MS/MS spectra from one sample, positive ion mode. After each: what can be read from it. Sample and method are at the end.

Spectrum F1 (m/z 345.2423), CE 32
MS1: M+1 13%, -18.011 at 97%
129.0704 [16] "C10H9+"
131.0854 [18] "C10H11+"
143.0858 [15] "C11H11+"
157.1012 [20] "C12H13+ (loss of C10H20O3)"
169.1007 [18] "C13H13+ (loss of C9H20O3)"
183.1175 [17] "C14H15+ (loss of C8H18O3)"
301.2167 [22] "C20H29O2+ (loss of C2H4O)"
309.2204 [25] "C22H29O+ (loss of 2 H2O)"
327.2321 [98] "C22H31O2+ (loss of H2O)"
345.2451 [100] "precursor"
Call: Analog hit: PGB1 | CCCCCC(O)C=CC1=C(CCCCCCC(=O)O)C(=O)CC1 | [M+H-H2O]+ | delta +26.0157 | +C2H2. Ion formula C22H33O3+. The link is tentative. Observed at 13.1 min.

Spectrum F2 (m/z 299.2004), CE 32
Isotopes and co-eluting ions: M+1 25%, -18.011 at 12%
145.0649 [6] "C10H9O+ (loss of C10H18O)"
155.0856 [5] "C12H11+ (loss of C8H16O2)"
159.0806 [12] "C11H11O+ (loss of C9H16O)"
169.1013 [8] "C13H13+ (loss of C7H14O2)"
183.1174 [6] "C14H15+ (loss of C6H12O2)"
203.1433 [8] "C14H19O+ (loss of C6H8O)"
215.1437 [27] "C15H19O+ (loss of C5H8O)"
263.1792 [6] "C20H23+ (loss of 2 H2O)"
281.1902 [24] "C20H25O+ (loss of H2O)"
299.1990 [100] "precursor"
Call: Ion formula C20H27O2+; adduct and structure open. Possibly formed in the source. Estimated probability 1.00. Observed at 12.8 min.

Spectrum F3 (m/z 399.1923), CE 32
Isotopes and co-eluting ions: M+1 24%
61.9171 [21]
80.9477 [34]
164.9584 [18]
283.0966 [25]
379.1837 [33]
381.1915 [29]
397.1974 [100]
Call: Not annotated. Observed at 13.0 min.

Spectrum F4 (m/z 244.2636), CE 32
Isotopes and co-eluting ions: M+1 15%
57.0701 [6] "C4H9+ (loss of C11H25NO)"
62.0603 [10] "C2H8NO+ (loss of C13H26)"
69.0700 [2] "C5H9+ (loss of C10H25NO)"
71.0857 [5] "C5H11+ (loss of C10H23NO)"
85.1009 [3] "C6H13+ (loss of C9H21NO)"
141.0902 [4]
181.9161 [2]
191.1790 [2]
200.0140 [2]
244.2635 [100] "precursor"
Call: Likely formula C15H33NO ([M+H]+, ion C15H34NO+). Estimated probability 0.90. Observed at 12.7 min.
Candidates for C15H33NO [M+H]+, with the chance of each: 2-(tridecan-2-ylamino)ethanol, CCCCCCCCCCCC(C)NCCO: 0.33 | 2-tridecoxyethanamine, CCCCCCCCCCCCCOCCN: 0.04 | not listed: 0.63

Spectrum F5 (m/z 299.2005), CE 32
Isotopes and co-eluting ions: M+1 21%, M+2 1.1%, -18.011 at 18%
145.0650 [6] "C10H9O+ (loss of C10H18O)"
159.0807 [7] "C11H11O+ (loss of C9H16O)"
169.1009 [6] "C13H13+ (loss of C7H14O2)"
183.1174 [6] "C14H15+ (loss of C6H12O2)"
185.0965 [7] "C13H13O+ (loss of C7H14O)"
201.1278 [9] "C14H17O+ (loss of C6H10O)"
211.1112 [10] "C15H15O+ (loss of C5H12O)"
215.1438 [17] "C15H19O+ (loss of C5H8O)"
281.1902 [25] "C20H25O+ (loss of H2O)"
299.2006 [100] "precursor"
Call: Ion formula C20H27O2+; adduct and structure open. Possibly formed in the source. Estimated probability 1.00. Observed at 12.9 min.

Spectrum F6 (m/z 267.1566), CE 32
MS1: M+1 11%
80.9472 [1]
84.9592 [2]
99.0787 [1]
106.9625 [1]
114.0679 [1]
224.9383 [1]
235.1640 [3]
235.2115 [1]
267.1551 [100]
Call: No confident match or formula. Observed at 12.9 min.

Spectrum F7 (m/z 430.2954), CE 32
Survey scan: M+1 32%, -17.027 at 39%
201.1512 [27] "C14H19N+•"
232.1328 [2] "C14H18NO2+ (loss of C12H22O2)"
246.1486 [3] "C15H20NO2+ (loss of C11H20O2)"
247.1567 [15] "C15H21NO2+•"
258.2212 [2] "C18H28N+ (loss of C8H12O4)"
260.1646 [4] "C16H22NO2+ (loss of C10H18O2)"
303.2197 [3] "C19H29NO2+•"
304.2271 [2] "C19H30NO2+ (loss of C7H10O2)"
384.2861 [3]
430.2953 [100] "precursor"
Call: Ion formula C26H40NO4+; adduct and structure open. Estimated probability 0.95. Observed at 12.9 min.

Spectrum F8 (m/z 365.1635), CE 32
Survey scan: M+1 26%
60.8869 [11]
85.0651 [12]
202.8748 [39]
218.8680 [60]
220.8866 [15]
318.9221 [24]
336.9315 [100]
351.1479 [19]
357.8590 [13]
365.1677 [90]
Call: Unknown. Observed at 13.0 min.

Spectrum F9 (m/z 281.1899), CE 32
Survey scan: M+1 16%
155.0849 [4] "C12H11+ (loss of C8H14O)"
169.1016 [5] "C13H13+ (loss of C7H12O)"
183.0804 [4] "C13H11O+ (loss of C7H14)"
197.0964 [8] "C14H13O+ (loss of C6H12)"
197.1337 [4]
207.1178 [6] "C16H15+ (loss of C4H10O)"
211.1111 [11] "C15H15O+ (loss of C5H10)"
225.1258 [8]
263.1789 [9] "C20H23+ (loss of H2O)"
281.1901 [100] "precursor"
Call: Ion formula C20H25O+; adduct and structure open. Possibly formed in the source. Estimated probability 0.97. Observed at 12.8 min.

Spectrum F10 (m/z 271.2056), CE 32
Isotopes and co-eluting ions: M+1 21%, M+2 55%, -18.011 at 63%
117.0703 [5] "C9H9+ (loss of C10H18O)"
131.0860 [6] "C10H11+ (loss of C9H16O)"
169.1015 [6] "C13H13+ (loss of C6H14O)"
173.0967 [5] "C12H13O+ (loss of C7H14)"
183.1165 [7] "C14H15+ (loss of C5H12O)"
187.1125 [6] "C13H15O+ (loss of C6H12)"
187.1494 [8]
201.1278 [7] "C14H17O+ (loss of C5H10)"
253.1953 [10] "C19H25+ (loss of H2O)"
271.2063 [100] "precursor"
Call: Ion formula C19H27O+; adduct and structure open. Possibly formed in the source. Estimated probability 1.00. Observed at 12.9 min.

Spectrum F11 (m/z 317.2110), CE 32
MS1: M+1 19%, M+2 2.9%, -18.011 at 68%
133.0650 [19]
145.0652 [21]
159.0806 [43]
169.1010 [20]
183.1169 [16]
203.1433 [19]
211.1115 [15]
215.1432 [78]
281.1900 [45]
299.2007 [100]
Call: No annotation. Observed at 12.9 min.

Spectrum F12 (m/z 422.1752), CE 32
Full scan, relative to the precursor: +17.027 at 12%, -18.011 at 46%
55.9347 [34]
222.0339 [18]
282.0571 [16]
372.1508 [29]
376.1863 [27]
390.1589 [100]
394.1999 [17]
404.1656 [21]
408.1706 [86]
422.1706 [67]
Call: No confident match or formula. Observed at 13.1 min.

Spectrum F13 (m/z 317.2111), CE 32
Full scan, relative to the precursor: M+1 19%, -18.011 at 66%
145.0666 [11]
159.0813 [22] "C11H11O+ (loss of C9H18O2)"
185.0967 [20] "C13H13O+ (loss of C7H16O2)"
203.1447 [14]
211.1128 [13]
215.1432 [46] "C15H19O+ (loss of C5H10O2)"
239.1804 [10] "C18H23+ (loss of C2H6O3)"
281.1879 [39]
299.2014 [90] "C20H27O2+ (loss of H2O)"
317.2132 [100] "precursor"
Call: Ion formula C20H29O3+; adduct and structure open. Possibly formed in the source. Estimated probability 1.00. Observed at 13.0 min.

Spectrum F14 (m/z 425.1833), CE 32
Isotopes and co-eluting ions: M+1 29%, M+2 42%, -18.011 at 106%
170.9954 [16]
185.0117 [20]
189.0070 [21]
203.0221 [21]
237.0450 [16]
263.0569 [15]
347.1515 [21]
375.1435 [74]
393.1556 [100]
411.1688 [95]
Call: No confident match or formula. Observed at 13.1 min.

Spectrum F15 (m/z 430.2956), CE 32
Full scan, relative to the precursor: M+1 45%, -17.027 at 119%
201.1508 [25] "C14H19N+•"
202.1590 [2] "C14H20N+"
232.1340 [2] "C14H18NO2+ (loss of C12H22O2)"
246.1498 [3] "C15H20NO2+ (loss of C11H20O2)"
247.1566 [16] "C15H21NO2+•"
258.2218 [2] "C18H28N+ (loss of C8H12O4)"
260.1660 [3]
303.2226 [4]
384.2911 [4] "C25H38NO2+ (loss of CH2O2)"
430.2956 [100] "precursor"
Call: Ion formula C26H40NO4+; adduct and structure open. Estimated probability 0.95. Observed at 13.2 min.

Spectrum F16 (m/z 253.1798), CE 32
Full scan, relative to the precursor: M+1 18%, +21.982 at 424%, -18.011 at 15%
57.0703 [10] "C4H9+ (loss of C11H16O3)"
84.9600 [8]
97.0286 [7] "C5H5O2+ (loss of C10H20O)"
98.9844 [8]
99.0446 [3]
123.0448 [7] "C7H7O2+ (loss of C8H18O)"
141.0545 [35] "C7H9O3+ (loss of C8H16)"
179.1064 [12] "C11H15O2+ (loss of C4H10O)"
197.1173 [100] "C11H17O3+ (loss of C4H8)"
221.1522 [3]
Call: Likely formula C15H24O3 ([M+H]+, ion C15H25O3+). Estimated probability 0.93. Observed at 13.1 min.
Candidates for C15H24O3 [M+H]+, with the chance of each: 5,7-ditert-butyl-8-oxabicyclo[3.2.1]octane-3,6-dione, CC(C)(C)C1C(=O)C2(C(C)(C)C)CC(=O)CC1O2: 0.09 | CC(C)(C)CC(=O)C=CC=CC(=O)OC(C)(C)C (in silico): 0.04 | not listed: 0.87

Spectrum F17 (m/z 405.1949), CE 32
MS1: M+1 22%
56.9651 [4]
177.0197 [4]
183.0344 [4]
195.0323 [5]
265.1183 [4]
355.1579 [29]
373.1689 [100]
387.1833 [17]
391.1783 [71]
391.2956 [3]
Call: Unknown. Observed at 13.0 min.

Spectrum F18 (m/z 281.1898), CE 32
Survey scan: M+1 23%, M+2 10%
155.0857 [4] "C12H11+ (loss of C8H14O)"
169.1020 [6] "C13H13+ (loss of C7H12O)"
183.1171 [5] "C14H15+ (loss of C6H10O)"
193.1005 [5] "C15H13+ (loss of C5H12O)"
197.0961 [8] "C14H13O+ (loss of C6H12)"
207.1169 [5] "C16H15+ (loss of C4H10O)"
211.1116 [17] "C15H15O+ (loss of C5H10)"
225.1261 [7]
263.1785 [8]
281.1899 [100] "precursor"
Call: Ion formula C20H25O+; adduct and structure open. Possibly formed in the source. Estimated probability 0.97. Observed at 12.9 min.

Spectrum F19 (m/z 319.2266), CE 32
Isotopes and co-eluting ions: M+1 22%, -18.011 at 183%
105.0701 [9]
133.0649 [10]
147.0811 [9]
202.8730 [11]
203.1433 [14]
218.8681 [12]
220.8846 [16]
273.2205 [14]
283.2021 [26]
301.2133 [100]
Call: Unknown. Observed at 13.0 min.

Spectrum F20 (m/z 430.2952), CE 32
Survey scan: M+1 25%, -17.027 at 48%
132.0811 [2] "C9H10N+"
201.1513 [17] "C14H19N+•"
232.1326 [2] "C14H18NO2+ (loss of C12H22O2)"
246.1498 [4] "C15H20NO2+ (loss of C11H20O2)"
247.1572 [12] "C15H21NO2+•"
258.2224 [4] "C18H28N+ (loss of C8H12O4)"
260.1645 [5] "C16H22NO2+ (loss of C10H18O2)"
303.2190 [7] "C19H29NO2+•"
384.2888 [4] "C25H38NO2+ (loss of CH2O2)"
430.2954 [100] "precursor"
Call: Ion formula C26H40NO4+; adduct and structure open. Estimated probability 0.95. Observed at 12.8 min.

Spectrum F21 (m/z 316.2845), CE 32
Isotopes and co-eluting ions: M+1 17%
57.0703 [17] "C4H9+"
60.0447 [100] "C2H6NO+"
67.0544 [14] "C5H7+"
71.0857 [13] "C5H11+"
106.0866 [29] "C4H12NO2+"
227.2010 [98] "C14H27O2+ (loss of C4H11NO)"
280.2633 [64] "C18H34NO+ (loss of 2 H2O)"
299.2046 [23]
302.1140 [12]
303.1089 [27]
Call: Likely formula C18H37NO3 ([M+H]+, ion C18H38NO3+). Estimated probability 0.82. Observed at 13.1 min.

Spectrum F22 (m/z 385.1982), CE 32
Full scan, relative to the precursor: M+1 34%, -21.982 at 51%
69.9707 [3]
72.0811 [4]
175.0435 [3]
283.1315 [23] "C16H20NaO3+ (loss of C5H10O2)"
296.2943 [7]
314.8007 [3]
353.1730 [100] "C20H26NaO4+ (loss of CH4O)"
353.2715 [4]
367.3687 [5]
385.1991 [82] "precursor"
Call: Ion formula C21H30NaO5+; adduct and structure open. Another ion of the same compound would help confirm this. Estimated probability 0.97. Observed at 12.9 min.

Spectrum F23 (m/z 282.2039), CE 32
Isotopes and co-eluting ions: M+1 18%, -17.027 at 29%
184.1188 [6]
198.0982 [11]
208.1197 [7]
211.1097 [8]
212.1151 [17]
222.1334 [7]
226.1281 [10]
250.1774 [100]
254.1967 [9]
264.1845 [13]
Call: No annotation. Observed at 12.9 min.

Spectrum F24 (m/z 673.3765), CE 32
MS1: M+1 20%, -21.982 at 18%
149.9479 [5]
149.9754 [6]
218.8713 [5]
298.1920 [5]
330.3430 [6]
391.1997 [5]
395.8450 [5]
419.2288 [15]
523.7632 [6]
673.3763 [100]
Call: No confident match or formula. Observed at 12.7 min.

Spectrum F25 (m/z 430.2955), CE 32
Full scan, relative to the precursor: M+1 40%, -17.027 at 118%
189.1522 [3] "C13H19N+•"
201.1518 [9] "C14H19N+•"
232.1345 [3]
246.1490 [5] "C15H20NO2+ (loss of C11H20O2)"
247.1564 [10] "C15H21NO2+•"
258.2230 [6]
260.1636 [6]
303.2202 [8] "C19H29NO2+•"
384.2845 [6]
430.2953 [100] "precursor"
Call: Ion formula C26H40NO4+; adduct and structure open. Estimated probability 0.95. Observed at 12.7 min.

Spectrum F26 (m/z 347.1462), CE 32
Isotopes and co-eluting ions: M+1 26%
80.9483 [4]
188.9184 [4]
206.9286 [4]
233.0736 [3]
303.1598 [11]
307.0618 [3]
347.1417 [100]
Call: No confident match or formula. Observed at 12.7 min.

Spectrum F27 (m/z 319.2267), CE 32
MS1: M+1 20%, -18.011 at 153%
105.0698 [12] "C8H9+"
131.0856 [13] "C10H11+ (loss of C10H20O3)"
133.0651 [14] "C9H9O+ (loss of C11H22O2)"
147.0804 [10] "C10H11O+ (loss of C10H20O2)"
173.1323 [11] "C13H17+ (loss of C7H14O3)"
203.1434 [15] "C14H19O+ (loss of C6H12O2)"
273.2211 [18] "C19H29O+ (loss of CH2O2)"
283.2051 [23] "C20H27O+ (loss of 2 H2O)"
301.2160 [100] "C20H29O2+ (loss of H2O)"
319.2280 [19] "precursor"
Call: Ion formula C20H31O3+; adduct and structure open. Estimated probability 1.00. Observed at 13.1 min.

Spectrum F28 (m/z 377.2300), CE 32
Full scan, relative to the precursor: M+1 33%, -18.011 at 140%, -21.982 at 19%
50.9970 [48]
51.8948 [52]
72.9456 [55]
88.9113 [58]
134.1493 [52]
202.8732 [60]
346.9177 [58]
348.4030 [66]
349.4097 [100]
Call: Not annotated. Observed at 12.9 min.

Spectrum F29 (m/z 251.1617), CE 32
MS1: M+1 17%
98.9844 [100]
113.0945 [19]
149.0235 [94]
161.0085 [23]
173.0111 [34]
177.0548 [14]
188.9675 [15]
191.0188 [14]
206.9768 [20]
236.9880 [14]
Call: Unknown. Observed at 13.1 min.

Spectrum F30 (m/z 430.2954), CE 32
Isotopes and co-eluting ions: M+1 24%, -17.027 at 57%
189.1526 [3]
201.1509 [12] "C14H19N+•"
232.1337 [2] "C14H18NO2+ (loss of C12H22O2)"
246.1493 [5] "C15H20NO2+ (loss of C11H20O2)"
247.1571 [10] "C15H21NO2+•"
258.2216 [5] "C18H28N+ (loss of C8H12O4)"
260.1655 [5] "C16H22NO2+ (loss of C10H18O2)"
303.2192 [7] "C19H29NO2+•"
384.2883 [4]
430.2956 [100] "precursor"
Call: Ion formula C26H40NO4+; adduct and structure open. Estimated probability 0.95. Observed at 13.1 min.

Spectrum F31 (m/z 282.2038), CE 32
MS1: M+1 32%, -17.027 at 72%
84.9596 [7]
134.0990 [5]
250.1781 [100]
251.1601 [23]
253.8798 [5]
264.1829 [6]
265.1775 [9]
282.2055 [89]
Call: No annotation. Observed at 13.1 min.

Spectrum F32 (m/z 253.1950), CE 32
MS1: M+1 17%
84.9599 [5]
98.9842 [7]
141.0709 [7] "C11H9+ (loss of C8H16)"
155.0859 [11] "C12H11+ (loss of C7H14)"
157.1022 [4] "C12H13+ (loss of C7H12)"
169.1015 [16] "C13H13+ (loss of C6H12)"
183.1166 [24] "C14H15+ (loss of C5H10)"
197.1330 [12] "C15H17+ (loss of C4H8)"
211.1473 [5]
253.1968 [100] "precursor"
Call: Ion formula C19H25+; adduct and structure open. Estimated probability 0.99. Observed at 12.9 min.

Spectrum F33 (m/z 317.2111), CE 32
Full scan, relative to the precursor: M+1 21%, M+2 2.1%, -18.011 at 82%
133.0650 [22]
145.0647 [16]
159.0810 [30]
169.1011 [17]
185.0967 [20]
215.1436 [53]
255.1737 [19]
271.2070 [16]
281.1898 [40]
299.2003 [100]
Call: Unknown. Observed at 12.8 min.

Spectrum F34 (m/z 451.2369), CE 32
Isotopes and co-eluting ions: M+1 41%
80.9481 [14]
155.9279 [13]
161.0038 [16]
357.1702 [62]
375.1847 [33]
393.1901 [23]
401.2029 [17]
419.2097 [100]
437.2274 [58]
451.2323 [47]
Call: No confident match or formula. Observed at 13.1 min.

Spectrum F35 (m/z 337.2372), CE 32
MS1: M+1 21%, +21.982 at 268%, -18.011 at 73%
99.0805 [14] "C6H11O+"
159.1167 [36] "C12H15+ (loss of C8H18O4)"
187.1121 [17]
203.1425 [17] "C14H19O+ (loss of C6H14O3)"
205.1223 [23] "C13H17O2+ (loss of C7H16O2)"
273.2209 [17] "C19H29O+ (loss of CH2O2 + H2O)"
283.2057 [24] "C20H27O+ (loss of 3 H2O)"
291.2318 [17] "C19H31O2+ (loss of CH2O2)"
301.2160 [100] "C20H29O2+ (loss of 2 H2O)"
319.2271 [43] "C20H31O3+ (loss of H2O)"
Call: Ion formula C20H33O4+; adduct and structure open. Estimated probability 1.00. Observed at 13.1 min.

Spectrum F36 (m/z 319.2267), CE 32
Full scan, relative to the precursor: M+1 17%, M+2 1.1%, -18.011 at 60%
71.0857 [14] "C5H11+"
159.1167 [37] "C12H15+ (loss of C8H16O3)"
169.1013 [17] "C13H13+ (loss of C7H18O3)"
187.1119 [24] "C13H15O+ (loss of C7H16O2)"
203.1427 [23] "C14H19O+ (loss of C6H12O2)"
205.1224 [21] "C13H17O2+ (loss of C7H14O)"
273.2216 [17] "C19H29O+ (loss of CH2O2)"
283.2052 [25] "C20H27O+ (loss of 2 H2O)"
301.2162 [100] "C20H29O2+ (loss of H2O)"
319.2275 [59] "precursor"
Call: Ion formula C20H31O3+; adduct and structure open. Estimated probability 1.00. Observed at 13.2 min.

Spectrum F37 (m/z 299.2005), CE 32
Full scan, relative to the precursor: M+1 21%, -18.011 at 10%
133.0657 [8] "C9H9O+ (loss of C11H18O)"
145.0650 [14] "C10H9O+ (loss of C10H18O)"
155.0859 [8] "C12H11+ (loss of C8H16O2)"
159.0804 [31] "C11H11O+ (loss of C9H16O)"
169.1002 [10]
203.1428 [16] "C14H19O+ (loss of C6H8O)"
211.1115 [10] "C15H15O+ (loss of C5H12O)"
215.1433 [60] "C15H19O+ (loss of C5H8O)"
281.1901 [35] "C20H25O+ (loss of H2O)"
299.2006 [100] "precursor"
Call: Ion formula C20H27O2+; adduct and structure open. Possibly formed in the source. Estimated probability 1.00. Observed at 12.9 min.

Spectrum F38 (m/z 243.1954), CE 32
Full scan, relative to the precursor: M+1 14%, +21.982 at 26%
81.0698 [38] "C6H9+ (loss of C8H18O3)"
83.0857 [31] "C6H11+ (loss of C8H16O3)"
95.0857 [100] "C7H11+ (loss of C7H16O3)"
97.1012 [27] "C7H13+ (loss of C7H14O3)"
109.1011 [70] "C8H13+ (loss of C6H14O3)"
175.1488 [75] "C13H19+ (loss of CH8O3)"
193.1603 [30]
202.8729 [29]
220.8842 [38]
229.0752 [96]
Call: Ion formula C14H27O3+; adduct and structure open. Estimated probability 0.99. Observed at 13.1 min.

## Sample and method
Instrument: Thermo Q Exactive HF-X Orbitrap
Sample: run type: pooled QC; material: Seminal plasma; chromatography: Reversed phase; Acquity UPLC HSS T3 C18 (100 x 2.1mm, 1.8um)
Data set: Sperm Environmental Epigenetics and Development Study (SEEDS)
